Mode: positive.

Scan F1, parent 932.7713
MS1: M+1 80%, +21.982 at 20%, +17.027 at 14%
strong (>30%): 67.0550 [C5H7+] 79.0550 [C6H7+] 81.0706 [C6H9+] 91.0548 [C7H7+] 93.0705 [C7H9+] 95.0861 [C7H11+] 107.0860 [C8H11+] 109.1017 [C8H13+] 119.0859 [C9H11+] 121.1014 [C9H13+]
Call: C60H102NO6+; most likely C60H98O6 as [M+NH4]+. No structure assigned. Class: Glycerolipids. Estimated probability 0.96. RT 840 s.

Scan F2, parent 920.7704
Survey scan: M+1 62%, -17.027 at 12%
strong (>30%): 67.0550 [C5H7+] 79.0547 [C6H7+] 81.0706 [C6H9+] 91.0548 [C7H7+] 93.0705 [C7H9+] 95.0860 [C7H11+] 107.0860 [C8H11+] 121.1016 [C9H13+] 133.1016 [C10H13+] 599.5026
Call: Ion formula C59H102NO6+; adduct and structure open. Class: Glycerolipids. Estimated probability 1.00. RT 844 s.

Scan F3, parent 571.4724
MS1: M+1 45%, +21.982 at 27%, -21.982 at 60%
strong (>30%): 57.0706 [C4H9+] 67.0549 [C5H7+] 69.0706 [C5H9+] 79.0549 [C6H7+] 81.0705 [C6H9+] 83.0861 [C6H11+] 93.0704 [C7H9+] 95.0861 [C7H11+] 121.1015 [C9H13+] 571.4715 [C35H64NaO4+ precursor]
Call: Ion formula C35H64NaO4+; adduct and structure open. This ion alone may not settle the call. Estimated probability 0.93. RT 844 s.

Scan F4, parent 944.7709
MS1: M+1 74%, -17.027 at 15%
strong (>30%): 67.0550 [C5H7+] 79.0549 [C6H7+] 81.0704 [C6H9+] 91.0547 [C7H7+] 93.0703 [C7H9+] 95.0861 [C7H11+] 105.0703 [C8H9+] 107.0860 [C8H11+] 133.1015 [C10H13+] 599.5040 [C39H67O4+]
Call: C61H102NO6+; most likely C61H98O6 as [M+NH4]+. No structure assigned. Class: Glycerolipids. Estimated probability 0.96. RT 845 s.

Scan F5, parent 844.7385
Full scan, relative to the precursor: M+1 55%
strong (>30%): 67.0549 [C5H7+] 69.0706 [C5H9+] 81.0705 [C6H9+] 95.0861 [C7H11+] 97.1018 [C7H13+] 109.1016 [C8H13+] 121.1016 [C9H13+] 547.4725 549.4894 [C35H65O4+] 573.4887 [C37H65O4+]
Call: Lipid: TG 50:4 (C53H94O6, [M+NH4]+). RT 845 s.

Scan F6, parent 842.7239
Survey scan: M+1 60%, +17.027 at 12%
strong (>30%): 67.0549 [C5H7+] 81.0704 [C6H9+] 83.0861 [C6H11+] 93.0704 [C7H9+] 95.0862 [C7H11+] 109.1017 [C8H13+] 121.1019 [C9H13+] 523.4722 569.4559 577.5201 [C37H69O4+]
Call: C53H96NO6+; most likely C53H92O6 as [M+NH4]+. No structure assigned. Class: Glycerolipids. Estimated probability 0.93. RT 845 s.

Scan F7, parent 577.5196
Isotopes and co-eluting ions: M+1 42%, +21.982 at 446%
strong (>30%): 57.0706 [C4H9+] 67.0549 [C5H7+] 69.0706 [C5H9+] 71.0862 [C5H11+] 81.0705 [C6H9+] 83.0861 [C6H11+] 95.0861 [C7H11+] 97.1017 [C7H13+] 109.1016 [C8H13+] 577.5189 [C37H69O4+ precursor]
Call: Ion formula C37H69O4+; adduct and structure open. Estimated probability 1.00. RT 847 s.

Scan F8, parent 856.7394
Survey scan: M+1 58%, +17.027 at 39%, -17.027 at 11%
strong (>30%): 67.0551 [C5H7+] 81.0705 [C6H9+] 83.0863 [C6H11+] 93.0705 [C7H9+] 95.0861 [C7H11+] 109.1017 [C8H13+] 121.1014 [C9H13+] 135.1171 [C10H15+] 561.4878 563.5038
Call: Lipid: TG 51:5 (C54H94O6, [M+NH4]+). RT 850 s.

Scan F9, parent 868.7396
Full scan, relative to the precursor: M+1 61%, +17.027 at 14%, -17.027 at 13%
strong (>30%): 67.0550 [C5H7+] 81.0705 [C6H9+] 83.0861 [C6H11+] 93.0706 [C7H9+] 95.0861 [C7H11+] 109.1018 [C8H13+] 121.1020 [C9H13+] 215.0233 573.4877 603.5309
Call: Ion formula C55H98NO6+; adduct and structure open. Class: Glycerolipids. Estimated probability 1.00. RT 850 s.

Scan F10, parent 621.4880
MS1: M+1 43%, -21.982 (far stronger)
strong (>30%): 67.0550 [C5H7+] 79.0549 [C6H7+] 81.0705 [C6H9+] 91.0548 [C7H7+] 93.0704 [C7H9+] 95.0861 [C7H11+] 107.0860 [C8H11+] 119.0860 [C9H11+] 121.1015 [C9H13+] 621.4879 [C41H65O4+ precursor]
Call: C41H65O4+; most likely C41H66O5 as [M+H-H2O]+. No structure assigned. Class: Glycerolipids. Estimated probability 0.91. RT 850 s.

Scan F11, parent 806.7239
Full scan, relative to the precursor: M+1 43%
strong (>30%): 57.0706 [C4H9+] 81.0706 [C6H9+] 95.0861 [C7H11+] 184.0737 509.4583 [C32H61O4+] 535.4716 547.4753 [C35H63O4+]
medium (5-30%): 71.0861 [C5H11+] 109.1016 [C8H13+] 561.4866
Call: Lipid: TG 47:2 (C50H92O6, [M+NH4]+). RT 853 s.

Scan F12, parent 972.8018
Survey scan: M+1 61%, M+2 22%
strong (>30%): 81.0706 [C6H9+] 91.0548 [C7H7+] 93.0705 [C7H9+] 95.0860 [C7H11+] 109.1020 [C8H13+] 119.0859 [C9H11+] 121.1012 [C9H13+] 214.9980 215.0186 627.5358 [C41H71O4+]
Call: Level 3: TG 60:10 | C63H102O6 | [M+NH4]+. RT 854 s.

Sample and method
Sample origin: Danio rerio
Mass spectrometer: Thermo Q Exactive HF-X Orbitrap
Time: 4 weeks
Method: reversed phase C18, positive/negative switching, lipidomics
Genotype: wild type
Material: muscle
This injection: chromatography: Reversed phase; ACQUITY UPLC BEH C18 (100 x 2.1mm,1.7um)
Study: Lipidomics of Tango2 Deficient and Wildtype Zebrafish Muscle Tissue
